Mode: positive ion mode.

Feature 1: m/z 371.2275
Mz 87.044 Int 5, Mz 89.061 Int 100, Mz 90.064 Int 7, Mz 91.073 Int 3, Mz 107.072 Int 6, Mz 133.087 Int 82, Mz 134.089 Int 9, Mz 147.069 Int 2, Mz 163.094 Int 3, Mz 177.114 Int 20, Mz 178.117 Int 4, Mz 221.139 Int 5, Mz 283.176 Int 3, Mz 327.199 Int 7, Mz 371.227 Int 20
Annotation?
Fragments: 177.114 C8H17O4+, 133.087 C6H13O3+, 89.061 C4H9O2+, 87.044 C4H7O2+. [M+H]+ of C16H34O9: Octaethylene glycol, OCCOCCOCCOCCOCCOCCOCCOCCO. Likely class: Organooxygen compounds. RT = 140 s.
Possible structures for C16H34O9 [M+H]+ (probability): Octaethylene glycol, OCCOCCOCCOCCOCCOCCOCCOCCO, p=0.90 | not listed, p=0.10

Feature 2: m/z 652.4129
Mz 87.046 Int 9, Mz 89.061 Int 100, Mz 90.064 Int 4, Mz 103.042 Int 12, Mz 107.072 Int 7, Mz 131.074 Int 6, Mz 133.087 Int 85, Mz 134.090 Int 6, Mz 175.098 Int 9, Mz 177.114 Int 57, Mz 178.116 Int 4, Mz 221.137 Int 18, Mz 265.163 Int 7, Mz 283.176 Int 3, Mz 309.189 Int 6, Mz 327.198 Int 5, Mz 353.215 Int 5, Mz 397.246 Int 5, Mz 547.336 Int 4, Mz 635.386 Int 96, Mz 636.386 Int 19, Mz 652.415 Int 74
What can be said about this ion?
Ion formula C28H62NO15+; adduct and structure open. Likely class: Organooxygen compounds. RT = 159 s

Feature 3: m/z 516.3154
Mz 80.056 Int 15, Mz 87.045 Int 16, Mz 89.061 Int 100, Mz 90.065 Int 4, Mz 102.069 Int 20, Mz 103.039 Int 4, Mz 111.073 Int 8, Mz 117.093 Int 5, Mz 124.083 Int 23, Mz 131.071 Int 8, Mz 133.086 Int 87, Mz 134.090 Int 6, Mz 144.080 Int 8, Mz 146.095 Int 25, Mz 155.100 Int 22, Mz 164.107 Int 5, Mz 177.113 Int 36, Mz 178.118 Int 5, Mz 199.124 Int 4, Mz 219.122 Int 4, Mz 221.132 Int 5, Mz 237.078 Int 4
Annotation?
Not annotated. RT = 168 s

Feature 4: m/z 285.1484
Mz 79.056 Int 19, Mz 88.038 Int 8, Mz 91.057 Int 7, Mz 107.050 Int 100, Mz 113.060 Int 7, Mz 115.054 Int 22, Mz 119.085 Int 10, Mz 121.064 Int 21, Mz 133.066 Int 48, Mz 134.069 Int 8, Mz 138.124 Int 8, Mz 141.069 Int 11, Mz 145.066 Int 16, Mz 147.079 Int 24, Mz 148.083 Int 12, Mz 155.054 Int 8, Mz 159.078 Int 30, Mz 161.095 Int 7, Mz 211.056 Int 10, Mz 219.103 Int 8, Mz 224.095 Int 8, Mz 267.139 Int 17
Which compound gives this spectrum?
Ion formula C18H21O3+; adduct and structure open. RT = 172 s.
Possible structures (probability): Enterodiol, OCC(Cc1cccc(O)c1)C(CO)Cc1cccc(O)c1 as [M+H-H2O]+, p=0.30 | Oc1cccc(CC2COCC2Cc2cccc(O)c2)c1 as [M+H]+, p=0.04 | not listed, p=0.66

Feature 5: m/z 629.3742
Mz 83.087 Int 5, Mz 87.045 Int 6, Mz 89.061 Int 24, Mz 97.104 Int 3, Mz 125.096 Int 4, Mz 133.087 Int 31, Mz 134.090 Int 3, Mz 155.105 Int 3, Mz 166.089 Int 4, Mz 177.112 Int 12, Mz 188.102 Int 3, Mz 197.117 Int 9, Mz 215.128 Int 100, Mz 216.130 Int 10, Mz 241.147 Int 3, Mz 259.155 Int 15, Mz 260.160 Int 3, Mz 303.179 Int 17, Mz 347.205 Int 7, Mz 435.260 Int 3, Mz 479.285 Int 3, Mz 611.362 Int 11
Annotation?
C29H57O14+; most likely C29H56O14 as [M+H]+. No structure assigned. RT = 177 s.
Possible structures for C29H56O14 [M+H]+ (probability): O=C(O)CCCCCCCC(=O)OCCOCCOCCOCCOCCOCCOCCOCCOCCOCCO (in silico), p=0.14 | O=C(CCCCCCCC(=O)OCCOCCOCCOCCOCCO)OCCOCCOCCOCCOCCO (in silico), p=0.03 | O=C(CCCCCCCC(=O)OCCOCCOCCOCCOCCOCCO)OCCOCCOCCOCCO (in silico), p=0.03 | not listed, p=0.80

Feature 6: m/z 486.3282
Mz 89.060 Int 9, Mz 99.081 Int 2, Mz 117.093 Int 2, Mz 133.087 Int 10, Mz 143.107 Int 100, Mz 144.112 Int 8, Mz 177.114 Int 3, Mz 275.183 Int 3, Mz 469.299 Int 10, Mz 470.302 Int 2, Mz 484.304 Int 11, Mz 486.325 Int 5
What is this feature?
Peaks explained: 469.299 C22H45O10+, 143.107 C8H15O2+, 133.087 C6H13O3+, 89.060 C4H9O2+. C22H48NO10+; most likely C22H44O10 as [M+NH4]+. No structure assigned. RT = 187 s.
Possible structures for C22H44O10 [M+NH4]+ (probability): CCCCCC(=O)OCCOCCOCCOCCOCCOCCOCCOCCO, p=0.45 | not listed, p=0.55

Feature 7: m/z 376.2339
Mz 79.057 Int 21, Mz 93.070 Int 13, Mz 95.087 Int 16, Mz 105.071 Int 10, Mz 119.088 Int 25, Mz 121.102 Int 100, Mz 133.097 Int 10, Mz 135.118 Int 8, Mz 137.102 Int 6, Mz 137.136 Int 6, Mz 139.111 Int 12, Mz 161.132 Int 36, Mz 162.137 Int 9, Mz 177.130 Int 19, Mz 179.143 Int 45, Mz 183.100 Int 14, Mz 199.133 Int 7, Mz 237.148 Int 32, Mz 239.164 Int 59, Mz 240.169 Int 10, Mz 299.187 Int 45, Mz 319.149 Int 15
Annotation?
C18H34NO7+; most likely C18H30O7 as [M+NH4]+. No structure assigned. RT = 200 s

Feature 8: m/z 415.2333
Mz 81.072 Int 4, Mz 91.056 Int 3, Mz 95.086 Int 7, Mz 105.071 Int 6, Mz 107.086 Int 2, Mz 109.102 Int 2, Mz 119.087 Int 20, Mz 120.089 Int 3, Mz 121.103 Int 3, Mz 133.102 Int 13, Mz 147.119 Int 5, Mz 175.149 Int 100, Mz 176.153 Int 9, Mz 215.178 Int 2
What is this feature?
C21H35O8+; most likely C21H34O8 as [M+H]+. No structure assigned. RT = 235 s.
Possible structures for C21H34O8 [M+H]+ (probability): CC(=O)OC(C)C=CC1=C(C)CC(OC2OC(CO)C(O)C(O)C2O)CC1(C)C (in silico), p=0.11 | not listed, p=0.89

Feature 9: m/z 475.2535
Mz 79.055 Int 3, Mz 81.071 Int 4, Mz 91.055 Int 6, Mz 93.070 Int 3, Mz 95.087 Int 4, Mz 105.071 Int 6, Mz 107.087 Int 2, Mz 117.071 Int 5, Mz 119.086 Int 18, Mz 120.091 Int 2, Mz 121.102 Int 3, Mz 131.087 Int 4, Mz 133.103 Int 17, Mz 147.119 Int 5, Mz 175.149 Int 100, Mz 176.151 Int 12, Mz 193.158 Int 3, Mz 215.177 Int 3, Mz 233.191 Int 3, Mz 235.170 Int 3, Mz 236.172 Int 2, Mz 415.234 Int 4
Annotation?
Ion formula probably C23H39O10+. This ion alone may not settle the call. RT = 235 s

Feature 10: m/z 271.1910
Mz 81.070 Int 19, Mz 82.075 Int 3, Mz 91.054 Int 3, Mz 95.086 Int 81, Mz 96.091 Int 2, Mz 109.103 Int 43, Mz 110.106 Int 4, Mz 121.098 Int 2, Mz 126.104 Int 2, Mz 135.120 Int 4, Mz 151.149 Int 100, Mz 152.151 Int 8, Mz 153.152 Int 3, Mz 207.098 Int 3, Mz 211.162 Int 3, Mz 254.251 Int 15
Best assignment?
Peaks explained: 151.149 C11H19+, 109.103 C8H13+, 95.086 C7H11+, 81.070 C6H9+. C15H27O4+; most likely C15H26O4 as [M+H]+. No structure assigned. RT = 259 s.
Possible structures for C15H26O4 [M+H]+ (probability): [(Z)-2-acetyloxyundec-5-enyl] acetate, CCCCCC=CCCC(COC(C)=O)OC(C)=O, p=0.08 | CC(=O)OCCC1C(C)(C)CCCC1(C)OC(C)=O, p=0.04 | CCCCCC=CCC(CCOC(C)=O)OC(C)=O (in silico), p=0.03 | not listed, p=0.85

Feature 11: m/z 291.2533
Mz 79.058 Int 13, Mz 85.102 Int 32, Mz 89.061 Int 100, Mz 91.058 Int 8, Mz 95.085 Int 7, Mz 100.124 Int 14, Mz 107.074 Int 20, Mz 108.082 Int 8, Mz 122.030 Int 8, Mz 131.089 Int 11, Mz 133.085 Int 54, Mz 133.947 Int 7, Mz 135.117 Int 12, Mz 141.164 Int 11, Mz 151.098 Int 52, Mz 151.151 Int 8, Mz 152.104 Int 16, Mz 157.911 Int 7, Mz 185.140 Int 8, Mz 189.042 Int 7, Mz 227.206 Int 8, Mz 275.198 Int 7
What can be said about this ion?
C16H35O4+; most likely C16H34O4 as [M+H]+. No structure assigned. Likely class: Organooxygen compounds. RT = 269 s.
Possible structures for C16H34O4 [M+H]+ (probability): 2-[2-(2-decoxyethoxy)ethoxy]ethanol, CCCCCCCCCCOCCOCCOCCO, p=0.39 | 2-[2-[2-(3-methylnonoxy)ethoxy]ethoxy]ethanol, CCCCCCC(C)CCOCCOCCOCCO, p=0.04 | not listed, p=0.57

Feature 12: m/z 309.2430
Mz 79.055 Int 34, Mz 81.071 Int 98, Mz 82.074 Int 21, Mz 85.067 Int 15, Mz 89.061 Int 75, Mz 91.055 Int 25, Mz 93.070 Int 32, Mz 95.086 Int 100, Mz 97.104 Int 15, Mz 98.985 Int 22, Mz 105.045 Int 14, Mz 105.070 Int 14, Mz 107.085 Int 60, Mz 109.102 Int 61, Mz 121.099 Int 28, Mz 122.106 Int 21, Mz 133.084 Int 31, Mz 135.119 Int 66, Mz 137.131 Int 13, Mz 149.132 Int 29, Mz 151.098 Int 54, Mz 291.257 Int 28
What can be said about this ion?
Ion formula C19H33O3+; adduct and structure open. RT = 271 s

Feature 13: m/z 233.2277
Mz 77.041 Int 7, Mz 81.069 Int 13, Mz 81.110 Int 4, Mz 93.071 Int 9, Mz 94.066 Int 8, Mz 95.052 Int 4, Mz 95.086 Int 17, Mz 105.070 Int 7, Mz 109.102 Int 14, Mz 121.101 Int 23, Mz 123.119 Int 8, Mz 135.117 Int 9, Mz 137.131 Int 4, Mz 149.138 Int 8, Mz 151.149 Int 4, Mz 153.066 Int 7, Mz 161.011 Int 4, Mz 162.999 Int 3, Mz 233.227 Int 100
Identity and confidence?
Ion formula C17H29+; adduct and structure open. RT = 273 s.
Possible structures for C17H30O [M+H-H2O]+ (probability): C=CCCCCCC(O)C=CC=CCCCCC (in silico), p=0.06 | C=CCCCCCC=CC=CC(O)CCCCC (in silico), p=0.05 | not listed, p=0.89

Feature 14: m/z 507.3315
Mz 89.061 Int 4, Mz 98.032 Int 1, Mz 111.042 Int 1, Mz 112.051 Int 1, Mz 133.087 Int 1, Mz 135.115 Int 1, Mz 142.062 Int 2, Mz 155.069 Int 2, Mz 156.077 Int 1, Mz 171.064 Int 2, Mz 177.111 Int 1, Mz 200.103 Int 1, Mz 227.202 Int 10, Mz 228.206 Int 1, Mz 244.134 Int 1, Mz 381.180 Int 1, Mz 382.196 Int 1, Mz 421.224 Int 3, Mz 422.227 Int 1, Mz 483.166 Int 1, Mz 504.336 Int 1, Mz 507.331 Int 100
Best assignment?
C27H48NaO7+; most likely C27H48O7 as [M+Na]+. No structure assigned. Likely class: Benzene and substituted derivatives. RT = 299 s.
Possible structures for C27H48O7 [M+Na]+ (probability): CCCCCCC(C)(C)c1ccc(OCCOCCOCCOCCOCCOCCO)cc1, p=0.49 | CCC(C)CCC(CC)c1ccc(OCCOCCOCCOCCOCCOCCO)cc1, p=0.04 | CCC(C)(C)CC(C)(C)c1ccc(OCCOCCOCCOCCOCCOCCO)cc1 (in silico), p=0.03 | not listed, p=0.44

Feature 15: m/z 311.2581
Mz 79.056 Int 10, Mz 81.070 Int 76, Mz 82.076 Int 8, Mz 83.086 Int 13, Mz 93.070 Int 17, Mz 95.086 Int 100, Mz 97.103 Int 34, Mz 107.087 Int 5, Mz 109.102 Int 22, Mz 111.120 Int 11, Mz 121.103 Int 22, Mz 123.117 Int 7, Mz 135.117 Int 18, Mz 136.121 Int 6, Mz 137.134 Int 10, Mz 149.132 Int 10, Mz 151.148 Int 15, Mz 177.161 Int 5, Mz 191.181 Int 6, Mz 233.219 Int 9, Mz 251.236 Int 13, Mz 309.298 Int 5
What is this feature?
Ion formula C19H35O3+; adduct and structure open. Likely class: Fatty Acyls. RT = 310 s

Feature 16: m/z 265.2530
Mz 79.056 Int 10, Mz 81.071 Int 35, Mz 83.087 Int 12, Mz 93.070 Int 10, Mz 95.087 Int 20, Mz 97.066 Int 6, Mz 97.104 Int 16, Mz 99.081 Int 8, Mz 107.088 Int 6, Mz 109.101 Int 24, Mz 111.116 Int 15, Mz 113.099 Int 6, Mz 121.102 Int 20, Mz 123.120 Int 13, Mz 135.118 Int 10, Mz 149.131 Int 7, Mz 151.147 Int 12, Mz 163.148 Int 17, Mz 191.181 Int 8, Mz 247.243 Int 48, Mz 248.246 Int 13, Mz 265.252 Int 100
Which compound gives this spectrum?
Ion formula C18H33O+; adduct and structure open. Likely class: Fatty Acyls. RT = 313 s

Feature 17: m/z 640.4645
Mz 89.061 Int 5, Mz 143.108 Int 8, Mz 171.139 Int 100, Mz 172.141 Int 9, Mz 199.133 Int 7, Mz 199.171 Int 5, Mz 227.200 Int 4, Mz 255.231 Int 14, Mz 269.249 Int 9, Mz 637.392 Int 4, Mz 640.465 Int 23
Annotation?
C32H66NO11+; most likely C32H62O11 as [M+NH4]+. No structure assigned. Likely class: Fatty Acyls. RT = 342 s.
Possible structures for C32H62O11 [M+NH4]+ (probability): CCCCCCCC(=O)OCCOCCOCCOCCOCCOCCOCCOCCOC(=O)CCCCCCC, p=0.49 | CCCCCCCC(=O)OCCOCCOCCOCCOCCOCCOCCOCCOC(=O)C(CC)CCCC, p=0.05 | not listed, p=0.46

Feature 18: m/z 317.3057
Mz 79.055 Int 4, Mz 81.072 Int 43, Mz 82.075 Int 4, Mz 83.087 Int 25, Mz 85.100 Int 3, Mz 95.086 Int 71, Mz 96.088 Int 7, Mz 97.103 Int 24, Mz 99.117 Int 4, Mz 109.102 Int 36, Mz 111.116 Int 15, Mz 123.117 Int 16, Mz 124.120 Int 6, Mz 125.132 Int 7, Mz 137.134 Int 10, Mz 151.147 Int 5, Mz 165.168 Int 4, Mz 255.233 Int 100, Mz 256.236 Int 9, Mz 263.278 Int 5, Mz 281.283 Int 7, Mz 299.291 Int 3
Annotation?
Assigned ions: 255.233 C16H31O2+, 109.102 C8H13+, 95.086 C7H11+. C19H41O3+; most likely C19H40O3 as [M+H]+. No structure assigned. Likely class: Fatty Acyls. RT = 346 s

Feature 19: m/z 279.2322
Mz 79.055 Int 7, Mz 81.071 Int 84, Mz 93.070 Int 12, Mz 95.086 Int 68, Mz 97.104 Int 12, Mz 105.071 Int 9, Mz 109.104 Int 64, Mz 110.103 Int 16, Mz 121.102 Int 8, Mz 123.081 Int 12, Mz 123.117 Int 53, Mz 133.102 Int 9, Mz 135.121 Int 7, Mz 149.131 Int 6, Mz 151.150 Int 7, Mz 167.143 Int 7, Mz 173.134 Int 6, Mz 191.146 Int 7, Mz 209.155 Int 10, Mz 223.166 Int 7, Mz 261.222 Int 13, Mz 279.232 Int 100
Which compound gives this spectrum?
Ion formula C18H31O2+; adduct and structure open. Likely class: Fatty Acyls. RT = 352 s

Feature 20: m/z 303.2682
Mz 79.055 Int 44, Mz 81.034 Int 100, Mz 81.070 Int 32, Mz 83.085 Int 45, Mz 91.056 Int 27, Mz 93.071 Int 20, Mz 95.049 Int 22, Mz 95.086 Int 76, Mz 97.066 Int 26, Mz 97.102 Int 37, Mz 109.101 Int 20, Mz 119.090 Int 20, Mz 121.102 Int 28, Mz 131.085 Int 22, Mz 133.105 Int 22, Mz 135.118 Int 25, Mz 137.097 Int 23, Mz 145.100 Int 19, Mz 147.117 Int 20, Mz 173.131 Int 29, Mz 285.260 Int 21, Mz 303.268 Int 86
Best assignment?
Ion formula C21H35O+; adduct and structure open. RT = 369 s

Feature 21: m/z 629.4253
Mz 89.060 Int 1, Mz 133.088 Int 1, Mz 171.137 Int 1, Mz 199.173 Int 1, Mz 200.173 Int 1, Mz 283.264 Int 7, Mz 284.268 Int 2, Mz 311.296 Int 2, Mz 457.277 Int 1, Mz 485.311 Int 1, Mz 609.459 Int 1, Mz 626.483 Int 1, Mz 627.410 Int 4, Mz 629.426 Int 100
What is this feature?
C32H62NaO10+; most likely C32H62O10 as [M+Na]+. No structure assigned. Likely class: Fatty Acyls. RT = 382 s.
Possible structures for C32H62O10 [M+Na]+ (probability): CCCCCCCCCC(=O)OCCOCCOCCOCCOCCOCCOCCOC(=O)CCCCCCC, p=0.49 | CCCCCCCCCC(=O)OCCOCCOCCOCCOCCOCCOCCOC(=O)C(CC)CCCC, p=0.21 | not listed, p=0.30

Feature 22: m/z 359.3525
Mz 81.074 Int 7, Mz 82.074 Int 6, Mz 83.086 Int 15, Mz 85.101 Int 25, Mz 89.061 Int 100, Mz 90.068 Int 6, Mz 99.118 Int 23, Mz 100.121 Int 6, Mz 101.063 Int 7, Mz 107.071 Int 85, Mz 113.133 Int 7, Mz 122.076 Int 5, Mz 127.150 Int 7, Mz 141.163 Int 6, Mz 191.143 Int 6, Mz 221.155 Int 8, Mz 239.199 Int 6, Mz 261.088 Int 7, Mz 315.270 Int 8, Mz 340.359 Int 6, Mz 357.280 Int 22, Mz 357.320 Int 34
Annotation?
C22H47O3+; most likely C22H46O3 as [M+H]+. No structure assigned. RT = 462 s.
Possible structures for C22H46O3 [M+H]+ (probability): 2-(2-octadecoxyethoxy)ethanol, CCCCCCCCCCCCCCCCCCOCCOCCO, p=0.42 | 2-[2-(16-methylheptadecoxy)ethoxy]ethanol, CC(C)CCCCCCCCCCCCCCCOCCOCCO, p=0.06 | not listed, p=0.52

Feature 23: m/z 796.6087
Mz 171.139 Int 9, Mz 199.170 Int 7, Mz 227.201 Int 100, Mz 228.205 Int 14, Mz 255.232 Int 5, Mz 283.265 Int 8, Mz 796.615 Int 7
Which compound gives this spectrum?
Main product ions: 283.265 C18H35O2+, 227.201 C14H27O2+, 199.170 C12H23O2+, 171.139 C10H19O2+. C42H86NO12+; most likely C42H82O12 as [M+NH4]+. No structure assigned. RT = 471 s.
Possible structures for C42H82O12 [M+NH4]+ (probability): CCCCCCCCCCCC(=O)OCCOCCOCCOCCOCCOCCOCCOCCOCCOC(=O)CCCCCCCCCCC, p=0.44 | CCCCCCCCCCCCCC(=O)OCCOCCOCCOCCOCCOCCOCCOCCOCCOC(=O)CCCCCCCCC (in silico), p=0.06 | not listed, p=0.50

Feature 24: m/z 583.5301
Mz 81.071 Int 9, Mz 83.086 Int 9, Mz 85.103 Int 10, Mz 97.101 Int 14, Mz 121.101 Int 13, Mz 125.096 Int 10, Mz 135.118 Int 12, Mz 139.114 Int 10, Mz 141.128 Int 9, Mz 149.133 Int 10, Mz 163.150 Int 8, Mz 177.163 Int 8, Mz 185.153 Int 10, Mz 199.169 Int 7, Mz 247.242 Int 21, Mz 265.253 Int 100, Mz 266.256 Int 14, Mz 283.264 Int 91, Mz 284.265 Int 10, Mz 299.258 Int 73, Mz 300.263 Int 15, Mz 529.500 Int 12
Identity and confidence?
Peaks explained: 299.258 C18H35O3+, 283.264 C18H35O2+, 265.253 C18H33O+. C36H71O5+; most likely C36H70O5 as [M+H]+. No structure assigned. Likely class: Fatty Acyls. RT = 523 s.
Possible structures for C36H70O5 [M+H]+ (probability): 12-(12-hydroxyoctadecanoyloxy)octadecanoic acid, CCCCCCC(O)CCCCCCCCCCC(=O)OC(CCCCCC)CCCCCCCCCCC(=O)O, p=0.13 | 12-(7-hydroxyoctadecanoyloxy)octadecanoic acid, CCCCCCCCCCCC(O)CCCCCC(=O)OC(CCCCCC)CCCCCCCCCCC(=O)O, p=0.06 | not listed, p=0.81

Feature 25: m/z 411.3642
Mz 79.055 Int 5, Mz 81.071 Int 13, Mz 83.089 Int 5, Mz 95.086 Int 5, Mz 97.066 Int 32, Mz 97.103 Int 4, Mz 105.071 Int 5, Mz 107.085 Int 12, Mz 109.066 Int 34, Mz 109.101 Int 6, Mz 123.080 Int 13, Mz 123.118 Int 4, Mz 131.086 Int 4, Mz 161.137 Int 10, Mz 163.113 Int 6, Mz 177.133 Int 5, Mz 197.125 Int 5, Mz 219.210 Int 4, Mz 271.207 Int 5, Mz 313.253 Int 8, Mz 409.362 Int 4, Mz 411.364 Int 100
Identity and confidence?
C29H47O+; most likely C29H46O as [M+H]+. No structure assigned. Likely class: Steroids and steroid derivatives. RT = 529 s.
Possible structures for C29H46O [M+H]+ (probability): Stigmasta-4,22-dien-3-one, CCC(C=CC(C)C1CCC2C3CCC4=CC(=O)CCC4(C)C3CCC12C)C(C)C, p=0.21 | C=C(CCC(C)C1CCC2C3CCC4=CC(=O)CCC4(C)C3CCC12C)C(C)CC, p=0.03 | not listed, p=0.76

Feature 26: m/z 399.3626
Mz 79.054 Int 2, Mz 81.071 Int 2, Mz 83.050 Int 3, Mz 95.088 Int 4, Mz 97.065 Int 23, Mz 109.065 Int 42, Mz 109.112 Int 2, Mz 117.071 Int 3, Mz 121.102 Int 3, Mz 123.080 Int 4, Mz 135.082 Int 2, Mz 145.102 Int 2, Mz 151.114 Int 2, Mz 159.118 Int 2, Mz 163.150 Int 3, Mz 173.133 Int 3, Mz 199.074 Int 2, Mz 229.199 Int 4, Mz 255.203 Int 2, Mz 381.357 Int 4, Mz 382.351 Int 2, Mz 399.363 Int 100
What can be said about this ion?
Assigned ions: 123.080 C8H11O+, 109.065 C7H9O+, 97.065 C6H9O+. C28H47O+; most likely C28H46O as [M+H]+. No structure assigned. Likely class: Steroids and steroid derivatives. RT = 540 s.
Possible structures for C28H46O [M+H]+ (probability): campest-4-en-3-one, CC(C)C(C)CCC(C)C1CCC2C3CCC4=CC(=O)CCC4(C)C3CCC12C, p=0.23 | CCC(C)CCCC(C)C1CCC2C3CCC4=CC(=O)CCC4(C)C3CCC12C, p=0.14 | CC(C)CCCC(C)C1CCC2C3C(C)CC4=CC(=O)CCC4(C)C3CCC12C, p=0.07 | CCC(CCCC1CCC2C3CCC4=CC(=O)CCC4(C)C3CCC12C)C(C)C, p=0.05 | CC(C)CCCC(C)C1CCC2(C)C3CCC4=CC(=O)CCC4(C)C3CCC12C, p=0.03 | not listed, p=0.48

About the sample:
Species: Homo sapiens
MS platform: maXis
Material: feces (swab extract)
Extract: 90% ethanol
Data set: AMG 500 09202016
